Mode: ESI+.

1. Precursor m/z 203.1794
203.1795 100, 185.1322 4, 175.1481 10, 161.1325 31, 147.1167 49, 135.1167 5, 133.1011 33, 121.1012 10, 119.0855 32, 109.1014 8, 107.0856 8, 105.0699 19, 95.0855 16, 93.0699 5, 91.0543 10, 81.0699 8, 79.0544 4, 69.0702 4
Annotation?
The ion is C15H23+. Confidence 1.00. Elutes at 7.2 min.
Assigned peaks: 69.0702 C5H9+; 79.0544 C6H7+; 81.0699 C6H9+; 91.0543 C7H7+; 93.0699 C7H9+; 95.0855 C7H11+; 105.0699 C8H9+ (C7H14 lost); 107.0856 C8H11+ (C7H12 lost); 109.1014 C8H13+ (C7H10 lost); 119.0855 C9H11+ (C6H12 lost); 121.1012 C9H13+ (C6H10 lost); 133.1011 C10H13+ (C5H10 lost); 135.1167 C10H15+ (C5H8 lost); 147.1167 C11H15+ (C4H8 lost); 161.1325 C12H17+ (C3H6 lost); 175.1481 C13H19+ (C2H4 lost); 203.1795 C15H23+ (precursor)

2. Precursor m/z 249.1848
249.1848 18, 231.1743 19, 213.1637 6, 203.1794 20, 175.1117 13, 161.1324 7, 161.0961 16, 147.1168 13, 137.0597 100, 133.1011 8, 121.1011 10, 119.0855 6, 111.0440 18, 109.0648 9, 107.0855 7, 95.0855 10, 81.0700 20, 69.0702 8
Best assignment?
The ion is C16H25O2+. Confidence 0.99. Elutes at 7.2 min.
Assigned peaks: 69.0702 C5H9+; 81.0700 C6H9+; 95.0855 C7H11+; 107.0855 C8H11+; 109.0648 C7H9O+; 111.0440 C6H7O2+; 119.0855 C9H11+; 121.1011 C9H13+; 133.1011 C10H13+; 137.0597 C8H9O2+; 147.1168 C11H15+; 161.0961 C11H13O+ (C5H12O lost); 161.1324 C12H17+ (C4H8O2 lost); 175.1117 C12H15O+ (C4H10O lost); 203.1794 C15H23+ (CH2O2 lost); 213.1637 C16H21+ (2 H2O lost); 231.1743 C16H23O+ (H2O lost); 249.1848 C16H25O2+ (precursor)

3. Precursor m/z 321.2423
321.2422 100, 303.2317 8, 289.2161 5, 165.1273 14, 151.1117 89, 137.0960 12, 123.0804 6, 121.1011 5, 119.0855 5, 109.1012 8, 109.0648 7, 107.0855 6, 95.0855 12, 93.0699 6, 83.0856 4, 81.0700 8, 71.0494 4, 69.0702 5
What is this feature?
Likely formula C20H32O3 ([M+H]+, ion C20H33O3+). Confidence 0.82. Elutes at 7.1 min.
Possible structures for C20H32O3 [M+H]+ (probability): 11-(3,4-dimethyl-5-propylfuran-2-yl)undec-10-enoic acid, CCCc1oc(C=CCCCCCCCCC(=O)O)c(C)c1C: 0.42; methyl 9-[3-methyl-5-[(E)-pent-1-enyl]furan-2-yl]nonanoate, CCCC=Cc1cc(C)c(CCCCCCCCC(=O)OC)o1: 0.05; something else: 0.53
Assigned peaks: 69.0702 C5H9+; 71.0494 C4H7O+; 81.0700 C6H9+; 83.0856 C6H11+; 93.0699 C7H9+; 95.0855 C7H11+; 107.0855 C8H11+; 109.0648 C7H9O+; 109.1012 C8H13+; 119.0855 C9H11+; 121.1011 C9H13+; 123.0804 C8H11O+; 137.0960 C9H13O+; 151.1117 C10H15O+; 165.1273 C11H17O+; 289.2161 C19H29O2+ (CH4O lost); 303.2317 C20H31O2+ (H2O lost); 321.2422 C20H33O3+ (precursor)

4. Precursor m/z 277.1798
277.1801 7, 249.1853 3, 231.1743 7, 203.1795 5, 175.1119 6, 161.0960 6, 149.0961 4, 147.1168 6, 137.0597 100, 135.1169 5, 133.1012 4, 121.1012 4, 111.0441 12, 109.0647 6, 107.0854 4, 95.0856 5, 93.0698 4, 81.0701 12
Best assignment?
The ion is C17H25O3+. Confidence 1.00. Elutes at 6.2 min.
Assigned peaks: 81.0701 C6H9+; 93.0698 C7H9+; 95.0856 C7H11+; 109.0647 C7H9O+; 111.0441 C6H7O2+; 121.1012 C9H13+; 135.1169 C10H15+; 137.0597 C8H9O2+; 147.1168 C11H15+; 149.0961 C10H13O+; 161.0960 C11H13O+; 175.1119 C12H15O+; 203.1795 C15H23+ (C2H2O3 lost); 231.1743 C16H23O+ (CH2O2 lost); 277.1801 C17H25O3+ (precursor)

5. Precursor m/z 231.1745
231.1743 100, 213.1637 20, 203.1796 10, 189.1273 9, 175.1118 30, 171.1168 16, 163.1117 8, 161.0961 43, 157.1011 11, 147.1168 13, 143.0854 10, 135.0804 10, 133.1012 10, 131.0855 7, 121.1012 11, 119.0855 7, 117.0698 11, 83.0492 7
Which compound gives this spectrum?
The ion is C16H23O+. Confidence 1.00. Elutes at 6.3 min.
Assigned peaks: 83.0492 C5H7O+; 117.0698 C9H9+; 119.0855 C9H11+; 121.1012 C9H13+; 131.0855 C10H11+; 133.1012 C10H13+ (C6H10O lost); 135.0804 C9H11O+ (C7H12 lost); 143.0854 C11H11+ (C5H12O lost); 147.1168 C11H15+ (C5H8O lost); 157.1011 C12H13+ (C4H10O lost); 161.0961 C11H13O+ (C5H10 lost); 163.1117 C11H15O+ (C5H8 lost); 171.1168 C13H15+ (C3H8O lost); 175.1118 C12H15O+ (C4H8 lost); 189.1273 C13H17O+ (C3H6 lost); 203.1796 C15H23+ (CO lost); 213.1637 C16H21+ (H2O lost); 231.1743 C16H23O+ (precursor)

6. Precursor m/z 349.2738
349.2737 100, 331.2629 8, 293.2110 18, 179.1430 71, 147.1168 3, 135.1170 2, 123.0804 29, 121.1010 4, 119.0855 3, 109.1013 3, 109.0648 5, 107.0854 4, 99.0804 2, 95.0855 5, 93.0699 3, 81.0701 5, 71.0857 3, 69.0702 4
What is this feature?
Likely formula C22H36O3 ([M+H]+, ion C22H37O3+). Confidence 0.79. Elutes at 6.5 min.
Possible structures for C22H36O3 [M+H]+ (probability): 12,15-Epoxy-13,14-dimethyleicosa-10,12,14-trienoic acid, CCCCCc1oc(C=CCCCCCCCCC(=O)O)c(C)c1C: 0.38; something else: 0.62
Assigned peaks: 69.0702 C5H9+; 71.0857 C5H11+; 81.0701 C6H9+; 95.0855 C7H11+; 107.0854 C8H11+; 109.0648 C7H9O+; 109.1013 C8H13+; 119.0855 C9H11+; 121.1010 C9H13+; 123.0804 C8H11O+; 179.1430 C12H19O+; 293.2110 C18H29O3+ (C4H8 lost); 331.2629 C22H35O2+ (H2O lost); 349.2737 C22H37O3+ (precursor)

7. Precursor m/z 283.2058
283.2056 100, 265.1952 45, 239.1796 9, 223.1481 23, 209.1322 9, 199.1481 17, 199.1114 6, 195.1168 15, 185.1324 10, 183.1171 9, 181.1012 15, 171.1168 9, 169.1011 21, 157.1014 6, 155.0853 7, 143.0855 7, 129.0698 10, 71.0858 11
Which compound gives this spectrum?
The ion is C20H27O+. Confidence 1.00. Elutes at 6.7 min.
Possible structures for C20H28O2 [M+H-H2O]+ (probability): CC(C)c1ccc2c(c1)CC(O)C1C(C)(C=O)CCCC21C: 0.08; C=C1C2CC(O)c3cc(C(C)C)ccc3C2(C)CCC1(C)O: 0.05; something else: 0.87
Assigned peaks: 71.0858 C5H11+; 129.0698 C10H9+; 143.0855 C11H11+; 155.0853 C12H11+; 157.1014 C12H13+; 169.1011 C13H13+; 171.1168 C13H15+; 181.1012 C14H13+; 183.1171 C14H15+; 185.1324 C14H17+ (C6H10O lost); 195.1168 C15H15+ (C5H12O lost); 199.1114 C14H15O+ (C6H12 lost); 199.1481 C15H19+ (C5H8O lost); 209.1322 C16H17+ (C4H10O lost); 223.1481 C17H19+ (C3H8O lost); 239.1796 C18H23+ (C2H4O lost); 265.1952 C20H25+ (H2O lost); 283.2056 C20H27O+ (precursor)

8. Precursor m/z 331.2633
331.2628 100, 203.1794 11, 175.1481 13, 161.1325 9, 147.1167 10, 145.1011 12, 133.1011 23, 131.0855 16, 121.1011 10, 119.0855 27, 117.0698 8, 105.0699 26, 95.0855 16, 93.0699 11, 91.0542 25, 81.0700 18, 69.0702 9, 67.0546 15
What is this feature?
The ion is C22H35O2+. Confidence 1.00. Elutes at 6.8 min.
Assigned peaks: 67.0546 C5H7+; 69.0702 C5H9+; 81.0700 C6H9+; 91.0542 C7H7+; 93.0699 C7H9+; 95.0855 C7H11+; 105.0699 C8H9+; 117.0698 C9H9+; 119.0855 C9H11+; 121.1011 C9H13+; 131.0855 C10H11+; 133.1011 C10H13+; 145.1011 C11H13+; 147.1167 C11H15+; 161.1325 C12H17+; 175.1481 C13H19+; 203.1794 C15H23+; 331.2628 C22H35O2+ (precursor)

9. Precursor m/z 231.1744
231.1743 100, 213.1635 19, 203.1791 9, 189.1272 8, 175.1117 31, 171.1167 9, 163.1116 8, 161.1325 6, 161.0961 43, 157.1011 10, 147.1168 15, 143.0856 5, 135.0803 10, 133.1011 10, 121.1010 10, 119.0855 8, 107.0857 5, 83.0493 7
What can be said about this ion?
The ion is C16H23O+. Confidence 1.00. Elutes at 7.2 min.
Assigned peaks: 83.0493 C5H7O+; 107.0857 C8H11+; 119.0855 C9H11+; 121.1010 C9H13+; 133.1011 C10H13+ (C6H10O lost); 135.0803 C9H11O+ (C7H12 lost); 143.0856 C11H11+ (C5H12O lost); 147.1168 C11H15+ (C5H8O lost); 157.1011 C12H13+ (C4H10O lost); 161.0961 C11H13O+ (C5H10 lost); 161.1325 C12H17+ (C4H6O lost); 163.1116 C11H15O+ (C5H8 lost); 171.1167 C13H15+ (C3H8O lost); 175.1117 C12H15O+ (C4H8 lost); 189.1272 C13H17O+ (C3H6 lost); 203.1791 C15H23+ (CO lost); 213.1635 C16H21+ (H2O lost); 231.1743 C16H23O+ (precursor)

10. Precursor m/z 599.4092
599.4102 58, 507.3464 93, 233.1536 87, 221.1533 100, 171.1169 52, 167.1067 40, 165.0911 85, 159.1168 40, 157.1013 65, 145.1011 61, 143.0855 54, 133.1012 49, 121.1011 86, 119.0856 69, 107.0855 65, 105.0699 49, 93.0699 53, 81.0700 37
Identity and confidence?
The ion is C40H55O4+. Likely class: Prenol lipids. Confidence 0.99. Elutes at 6.3 min.
Assigned peaks: 81.0700 C6H9+; 93.0699 C7H9+; 105.0699 C8H9+; 107.0855 C8H11+; 119.0856 C9H11+; 121.1011 C9H13+; 133.1012 C10H13+; 143.0855 C11H11+; 145.1011 C11H13+; 157.1013 C12H13+; 159.1168 C12H15+; 165.0911 C10H13O2+; 167.1067 C10H15O2+; 171.1169 C13H15+; 221.1533 C14H21O2+; 233.1536 C15H21O2+; 507.3464 C33H47O4+ (C7H8 lost); 599.4102 C40H55O4+ (precursor)

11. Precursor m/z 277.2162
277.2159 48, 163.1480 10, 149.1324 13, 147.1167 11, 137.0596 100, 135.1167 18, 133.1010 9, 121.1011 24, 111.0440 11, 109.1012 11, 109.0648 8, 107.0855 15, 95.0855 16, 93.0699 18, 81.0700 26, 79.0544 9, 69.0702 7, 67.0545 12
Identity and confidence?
The ion is C18H29O2+. Likely class: Fatty Acyls. Confidence 1.00. Elutes at 7.1 min.
Assigned peaks: 67.0545 C5H7+; 69.0702 C5H9+; 79.0544 C6H7+; 81.0700 C6H9+; 93.0699 C7H9+; 95.0855 C7H11+; 107.0855 C8H11+; 109.0648 C7H9O+; 109.1012 C8H13+; 111.0440 C6H7O2+; 121.1011 C9H13+; 133.1010 C10H13+; 135.1167 C10H15+; 137.0596 C8H9O2+; 147.1167 C11H15+; 149.1324 C11H17+; 163.1480 C12H19+; 277.2159 C18H29O2+ (precursor)

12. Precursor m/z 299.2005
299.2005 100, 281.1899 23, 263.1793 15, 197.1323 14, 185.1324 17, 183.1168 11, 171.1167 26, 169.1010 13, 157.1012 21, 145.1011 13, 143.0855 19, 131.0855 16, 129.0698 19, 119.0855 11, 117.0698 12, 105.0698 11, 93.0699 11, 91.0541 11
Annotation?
The ion is C20H27O2+. Confidence 1.00. Elutes at 5.7 min.
Assigned peaks: 91.0541 C7H7+; 93.0699 C7H9+; 105.0698 C8H9+; 117.0698 C9H9+; 119.0855 C9H11+; 129.0698 C10H9+; 131.0855 C10H11+; 143.0855 C11H11+; 145.1011 C11H13+; 157.1012 C12H13+; 169.1010 C13H13+; 171.1167 C13H15+; 183.1168 C14H15+; 185.1324 C14H17+; 197.1323 C15H17+; 263.1793 C20H23+ (2 H2O lost); 281.1899 C20H25O+ (H2O lost); 299.2005 C20H27O2+ (precursor)

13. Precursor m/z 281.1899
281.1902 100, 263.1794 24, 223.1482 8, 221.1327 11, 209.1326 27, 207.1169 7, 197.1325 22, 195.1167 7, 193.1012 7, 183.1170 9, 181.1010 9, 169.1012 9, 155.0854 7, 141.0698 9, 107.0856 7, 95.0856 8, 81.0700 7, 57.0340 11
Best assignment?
The ion is C20H25O+. Confidence 0.99. Elutes at 6.3 min.
Assigned peaks: 57.0340 C3H5O+; 81.0700 C6H9+; 95.0856 C7H11+; 107.0856 C8H11+; 141.0698 C11H9+; 155.0854 C12H11+; 169.1012 C13H13+; 181.1010 C14H13+; 183.1170 C14H15+ (C6H10O lost); 193.1012 C15H13+ (C5H12O lost); 195.1167 C15H15+ (C5H10O lost); 197.1325 C15H17+ (C5H8O lost); 207.1169 C16H15+ (C4H10O lost); 209.1326 C16H17+ (C4H8O lost); 221.1327 C17H17+ (C3H8O lost); 223.1482 C17H19+ (C3H6O lost); 263.1794 C20H23+ (H2O lost); 281.1902 C20H25O+ (precursor)

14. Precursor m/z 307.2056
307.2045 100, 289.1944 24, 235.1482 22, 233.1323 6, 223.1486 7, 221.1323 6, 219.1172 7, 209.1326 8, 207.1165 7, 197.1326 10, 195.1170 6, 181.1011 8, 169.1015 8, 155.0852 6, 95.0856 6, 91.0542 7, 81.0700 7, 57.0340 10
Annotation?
The ion is C22H27O+. Confidence 0.93. Elutes at 6.6 min.
Assigned peaks: 57.0340 C3H5O+; 81.0700 C6H9+; 91.0542 C7H7+; 95.0856 C7H11+; 155.0852 C12H11+; 169.1015 C13H13+; 181.1011 C14H13+; 195.1170 C15H15+; 197.1326 C15H17+; 207.1165 C16H15+; 209.1326 C16H17+ (C6H10O lost); 219.1172 C17H15+ (C5H12O lost); 221.1323 C17H17+ (C5H10O lost); 223.1486 C17H19+ (C5H8O lost); 233.1323 C18H17+ (C4H10O lost); 235.1482 C18H19+ (C4H8O lost); 289.1944 C22H25+ (H2O lost); 307.2045 C22H27O+ (precursor)

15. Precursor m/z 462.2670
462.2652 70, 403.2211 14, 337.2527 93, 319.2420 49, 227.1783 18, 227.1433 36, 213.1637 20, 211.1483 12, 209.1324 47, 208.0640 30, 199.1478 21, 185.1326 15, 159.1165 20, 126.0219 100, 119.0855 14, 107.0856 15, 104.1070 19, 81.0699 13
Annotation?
Tentative composition C26H40NO4S+. Confidence 0.64. Elutes at 5.5 min.
Assigned peaks: 81.0699 C6H9+; 104.1070 C5H14NO+; 107.0856 C8H11+; 119.0855 C9H11+; 126.0219 C2H8NO3S+; 159.1165 C12H15+; 185.1326 C14H17+; 199.1478 C15H19+; 208.0640 C7H14NO4S+; 209.1324 C16H17+; 211.1483 C16H19+; 213.1637 C16H21+; 227.1433 C16H19O+; 319.2420 C24H31+; 337.2527 C24H33O+; 462.2652 C26H40NO4S+ (precursor)

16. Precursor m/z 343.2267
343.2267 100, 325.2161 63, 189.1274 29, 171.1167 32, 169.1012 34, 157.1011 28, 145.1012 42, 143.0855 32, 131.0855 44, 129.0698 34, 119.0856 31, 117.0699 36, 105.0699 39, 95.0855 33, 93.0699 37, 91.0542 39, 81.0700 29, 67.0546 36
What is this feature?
The ion is C22H31O3+. Confidence 1.00. Elutes at 5.8 min.
Assigned peaks: 67.0546 C5H7+; 81.0700 C6H9+; 91.0542 C7H7+; 93.0699 C7H9+; 95.0855 C7H11+; 105.0699 C8H9+; 117.0699 C9H9+; 119.0856 C9H11+; 129.0698 C10H9+; 131.0855 C10H11+; 143.0855 C11H11+; 145.1012 C11H13+; 157.1011 C12H13+; 169.1012 C13H13+; 171.1167 C13H15+; 189.1274 C13H17O+; 325.2161 C22H29O2+ (H2O lost); 343.2267 C22H31O3+ (precursor)

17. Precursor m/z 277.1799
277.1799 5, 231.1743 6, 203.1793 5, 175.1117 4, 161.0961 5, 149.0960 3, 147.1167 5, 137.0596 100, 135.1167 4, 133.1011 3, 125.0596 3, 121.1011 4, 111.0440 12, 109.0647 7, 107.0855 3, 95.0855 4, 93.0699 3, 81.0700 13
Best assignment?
The ion is C17H25O3+. Confidence 1.00. Elutes at 6.8 min.
Assigned peaks: 81.0700 C6H9+; 95.0855 C7H11+; 109.0647 C7H9O+; 111.0440 C6H7O2+; 135.1167 C10H15+; 137.0596 C8H9O2+; 147.1167 C11H15+; 161.0961 C11H13O+; 175.1117 C12H15O+; 203.1793 C15H23+ (C2H2O3 lost); 231.1743 C16H23O+ (CH2O2 lost); 277.1799 C17H25O3+ (precursor)

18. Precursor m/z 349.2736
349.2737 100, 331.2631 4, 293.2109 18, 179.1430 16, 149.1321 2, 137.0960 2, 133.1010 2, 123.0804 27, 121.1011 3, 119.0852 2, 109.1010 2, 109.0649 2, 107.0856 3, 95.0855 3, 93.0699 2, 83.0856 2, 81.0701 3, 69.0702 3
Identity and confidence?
The ion is C22H37O3+. Confidence 1.00. Elutes at 7.1 min.
Assigned peaks: 69.0702 C5H9+; 81.0701 C6H9+; 83.0856 C6H11+; 93.0699 C7H9+; 95.0855 C7H11+; 107.0856 C8H11+; 109.0649 C7H9O+; 109.1010 C8H13+; 119.0852 C9H11+; 121.1011 C9H13+; 123.0804 C8H11O+; 133.1010 C10H13+; 137.0960 C9H13O+; 149.1321 C11H17+; 179.1430 C12H19O+; 293.2109 C18H29O3+ (C4H8 lost); 331.2631 C22H35O2+ (H2O lost); 349.2737 C22H37O3+ (precursor)

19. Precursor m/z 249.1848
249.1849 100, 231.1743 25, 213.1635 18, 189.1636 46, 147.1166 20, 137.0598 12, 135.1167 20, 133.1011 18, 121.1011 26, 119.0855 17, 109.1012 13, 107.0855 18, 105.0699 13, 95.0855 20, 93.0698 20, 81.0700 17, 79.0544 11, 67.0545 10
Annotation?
The ion is C16H25O2+. Confidence 1.00. Elutes at 6.6 min.
Assigned peaks: 67.0545 C5H7+; 79.0544 C6H7+; 81.0700 C6H9+; 93.0698 C7H9+; 95.0855 C7H11+; 105.0699 C8H9+; 107.0855 C8H11+; 109.1012 C8H13+; 119.0855 C9H11+; 121.1011 C9H13+; 133.1011 C10H13+; 135.1167 C10H15+; 137.0598 C8H9O2+; 147.1166 C11H15+; 189.1636 C14H21+ (C2H4O2 lost); 213.1635 C16H21+ (2 H2O lost); 231.1743 C16H23O+ (H2O lost); 249.1849 C16H25O2+ (precursor)

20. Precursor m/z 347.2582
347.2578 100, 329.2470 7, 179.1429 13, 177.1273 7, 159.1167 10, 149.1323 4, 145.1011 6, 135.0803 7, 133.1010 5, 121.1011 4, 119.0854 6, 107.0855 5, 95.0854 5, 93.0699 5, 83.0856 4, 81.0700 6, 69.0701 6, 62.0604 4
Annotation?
The ion is C22H35O3+. Confidence 1.00. Elutes at 6.9 min.
Assigned peaks: 69.0701 C5H9+; 81.0700 C6H9+; 83.0856 C6H11+; 93.0699 C7H9+; 95.0854 C7H11+; 107.0855 C8H11+; 119.0854 C9H11+; 121.1011 C9H13+; 133.1010 C10H13+; 135.0803 C9H11O+; 145.1011 C11H13+; 149.1323 C11H17+; 159.1167 C12H15+; 177.1273 C12H17O+; 179.1429 C12H19O+; 329.2470 C22H33O2+ (H2O lost); 347.2578 C22H35O3+ (precursor)

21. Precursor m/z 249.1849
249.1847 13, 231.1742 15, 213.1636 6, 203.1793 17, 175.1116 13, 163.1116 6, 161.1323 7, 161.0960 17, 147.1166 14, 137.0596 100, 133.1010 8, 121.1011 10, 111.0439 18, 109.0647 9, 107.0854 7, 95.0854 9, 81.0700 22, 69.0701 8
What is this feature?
The ion is C16H25O2+. Confidence 0.99. Elutes at 5.8 min.
Assigned peaks: 69.0701 C5H9+; 81.0700 C6H9+; 95.0854 C7H11+; 107.0854 C8H11+; 109.0647 C7H9O+; 111.0439 C6H7O2+; 121.1011 C9H13+; 133.1010 C10H13+; 137.0596 C8H9O2+; 147.1166 C11H15+; 161.0960 C11H13O+ (C5H12O lost); 161.1323 C12H17+ (C4H8O2 lost); 163.1116 C11H15O+ (C5H10O lost); 175.1116 C12H15O+ (C4H10O lost); 203.1793 C15H23+ (CH2O2 lost); 213.1636 C16H21+ (2 H2O lost); 231.1742 C16H23O+ (H2O lost); 249.1847 C16H25O2+ (precursor)

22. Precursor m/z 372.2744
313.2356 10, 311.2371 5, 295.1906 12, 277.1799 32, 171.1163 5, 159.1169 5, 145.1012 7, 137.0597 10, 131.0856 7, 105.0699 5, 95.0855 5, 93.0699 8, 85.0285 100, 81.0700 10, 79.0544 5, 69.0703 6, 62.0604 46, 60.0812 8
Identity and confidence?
acylcarnitine; CAR 13:1;O; C20H37NO5; [M+H]+. Only the carbons, unsaturation and extra oxygens of the chain are known. Elutes at 5.9 min.
Assigned peaks: 60.0812 C3H10N+; 62.0604 C2H8NO+; 69.0703 C5H9+; 79.0544 C6H7+; 81.0700 C6H9+; 85.0285 C4H5O2+; 93.0699 C7H9+; 95.0855 C7H11+; 105.0699 C8H9+; 131.0856 C10H11+; 137.0597 C8H9O2+; 145.1012 C11H13+; 159.1169 C12H15+; 171.1163 C13H15+; 277.1799 C17H25O3+ (C3H13NO2 lost); 295.1906 C17H27O4+ (C3H11NO lost)

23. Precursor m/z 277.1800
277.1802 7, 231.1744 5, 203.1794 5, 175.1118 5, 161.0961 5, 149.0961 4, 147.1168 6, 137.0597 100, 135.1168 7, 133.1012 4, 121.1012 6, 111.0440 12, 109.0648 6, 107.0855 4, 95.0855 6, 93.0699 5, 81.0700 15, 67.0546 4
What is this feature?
The ion is C17H25O3+. Confidence 1.00. Elutes at 7.2 min.
Assigned peaks: 81.0700 C6H9+; 93.0699 C7H9+; 95.0855 C7H11+; 107.0855 C8H11+; 109.0648 C7H9O+; 111.0440 C6H7O2+; 121.1012 C9H13+; 133.1012 C10H13+; 135.1168 C10H15+; 137.0597 C8H9O2+; 147.1168 C11H15+; 161.0961 C11H13O+; 175.1118 C12H15O+; 203.1794 C15H23+ (C2H2O3 lost); 231.1744 C16H23O+ (CH2O2 lost); 277.1802 C17H25O3+ (precursor)

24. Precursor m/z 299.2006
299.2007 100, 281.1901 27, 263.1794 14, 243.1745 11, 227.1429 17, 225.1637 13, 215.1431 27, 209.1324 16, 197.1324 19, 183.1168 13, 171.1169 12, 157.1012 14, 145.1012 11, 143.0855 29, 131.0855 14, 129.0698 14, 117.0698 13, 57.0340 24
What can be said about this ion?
The ion is C20H27O2+. Confidence 1.00. Elutes at 6.2 min.
Assigned peaks: 57.0340 C3H5O+; 117.0698 C9H9+; 129.0698 C10H9+; 131.0855 C10H11+; 143.0855 C11H11+; 145.1012 C11H13+; 157.1012 C12H13+; 171.1169 C13H15+; 183.1168 C14H15+; 197.1324 C15H17+; 209.1324 C16H17+ (C4H10O2 lost); 215.1431 C15H19O+ (C5H8O lost); 225.1637 C17H21+ (C3H6O2 lost); 227.1429 C16H19O+ (C4H8O lost); 243.1745 C17H23O+ (C3H4O lost); 263.1794 C20H23+ (2 H2O lost); 281.1901 C20H25O+ (H2O lost); 299.2007 C20H27O2+ (precursor)

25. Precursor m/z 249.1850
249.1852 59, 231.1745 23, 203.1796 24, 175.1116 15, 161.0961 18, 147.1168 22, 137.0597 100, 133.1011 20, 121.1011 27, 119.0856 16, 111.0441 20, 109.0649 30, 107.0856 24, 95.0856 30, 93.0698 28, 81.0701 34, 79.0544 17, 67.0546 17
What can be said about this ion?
The ion is C16H25O2+. Confidence 0.99. Elutes at 6.2 min.
Assigned peaks: 67.0546 C5H7+; 79.0544 C6H7+; 81.0701 C6H9+; 93.0698 C7H9+; 95.0856 C7H11+; 107.0856 C8H11+; 109.0649 C7H9O+; 111.0441 C6H7O2+; 119.0856 C9H11+; 121.1011 C9H13+; 133.1011 C10H13+; 137.0597 C8H9O2+; 147.1168 C11H15+; 161.0961 C11H13O+ (C5H12O lost); 175.1116 C12H15O+ (C4H10O lost); 203.1796 C15H23+ (CH2O2 lost); 231.1745 C16H23O+ (H2O lost); 249.1852 C16H25O2+ (precursor)

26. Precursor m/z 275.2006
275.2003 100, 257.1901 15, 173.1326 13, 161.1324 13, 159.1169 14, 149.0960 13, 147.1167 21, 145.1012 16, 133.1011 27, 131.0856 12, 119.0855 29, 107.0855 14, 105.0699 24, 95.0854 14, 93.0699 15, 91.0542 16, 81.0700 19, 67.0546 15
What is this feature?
The ion is C18H27O2+. Confidence 1.00. Elutes at 6.3 min.
Assigned peaks: 67.0546 C5H7+; 81.0700 C6H9+; 91.0542 C7H7+; 93.0699 C7H9+; 95.0854 C7H11+; 105.0699 C8H9+; 107.0855 C8H11+; 119.0855 C9H11+; 131.0856 C10H11+; 133.1011 C10H13+; 145.1012 C11H13+; 147.1167 C11H15+; 149.0960 C10H13O+; 159.1169 C12H15+; 161.1324 C12H17+; 173.1326 C13H17+; 257.1901 C18H25O+ (H2O lost); 275.2003 C18H27O2+ (precursor)

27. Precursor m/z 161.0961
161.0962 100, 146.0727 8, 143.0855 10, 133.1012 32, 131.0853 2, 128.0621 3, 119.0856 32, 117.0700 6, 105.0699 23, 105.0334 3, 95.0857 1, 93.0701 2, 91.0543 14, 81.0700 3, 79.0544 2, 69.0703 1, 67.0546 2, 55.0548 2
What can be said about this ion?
The ion is C11H13O+. Confidence 1.00. Elutes at 5.8 min.
Assigned peaks: 55.0548 C4H7+; 67.0546 C5H7+ (C6H6O lost); 69.0703 C5H9+ (C6H4O lost); 79.0544 C6H7+ (C5H6O lost); 81.0700 C6H9+ (C5H4O lost); 91.0543 C7H7+ (C4H6O lost); 93.0701 C7H9+ (C4H4O lost); 105.0334 C7H5O+ (C4H8 lost); 105.0699 C8H9+ (C3H4O lost); 117.0700 C9H9+ (C2H4O lost); 119.0856 C9H11+ (C2H2O lost); 131.0853 C10H11+ (CH2O lost); 133.1012 C10H13+ (CO lost); 143.0855 C11H11+ (H2O lost); 146.0727 C10H10O+•; 161.0962 C11H13O+ (precursor)

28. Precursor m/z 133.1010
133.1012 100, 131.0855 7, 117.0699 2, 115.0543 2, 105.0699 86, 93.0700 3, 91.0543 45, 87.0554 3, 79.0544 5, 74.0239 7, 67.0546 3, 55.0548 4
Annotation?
The ion is C10H13+. Confidence 1.00. Elutes at 5.9 min.
Assigned peaks: 55.0548 C4H7+ (C6H6 lost); 79.0544 C6H7+ (C4H6 lost); 91.0543 C7H7+ (C3H6 lost); 105.0699 C8H9+ (C2H4 lost); 133.1012 C10H13+ (precursor)

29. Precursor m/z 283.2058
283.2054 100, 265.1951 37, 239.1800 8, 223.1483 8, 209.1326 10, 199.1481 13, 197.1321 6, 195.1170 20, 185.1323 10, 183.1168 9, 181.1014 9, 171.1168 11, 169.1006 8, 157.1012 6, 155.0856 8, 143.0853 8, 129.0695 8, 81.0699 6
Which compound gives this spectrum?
The ion is C20H27O+. Confidence 1.00. Elutes at 7.2 min.
Assigned peaks: 81.0699 C6H9+; 129.0695 C10H9+; 143.0853 C11H11+; 155.0856 C12H11+; 157.1012 C12H13+; 169.1006 C13H13+; 171.1168 C13H15+; 181.1014 C14H13+; 183.1168 C14H15+; 185.1323 C14H17+ (C6H10O lost); 195.1170 C15H15+ (C5H12O lost); 197.1321 C15H17+ (C5H10O lost); 199.1481 C15H19+ (C5H8O lost); 209.1326 C16H17+ (C4H10O lost); 223.1483 C17H19+ (C3H8O lost); 239.1800 C18H23+ (C2H4O lost); 265.1951 C20H25+ (H2O lost); 283.2054 C20H27O+ (precursor)

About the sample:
Source given for the study: environmental samples
Mass spectrometer: Q Exactive
Run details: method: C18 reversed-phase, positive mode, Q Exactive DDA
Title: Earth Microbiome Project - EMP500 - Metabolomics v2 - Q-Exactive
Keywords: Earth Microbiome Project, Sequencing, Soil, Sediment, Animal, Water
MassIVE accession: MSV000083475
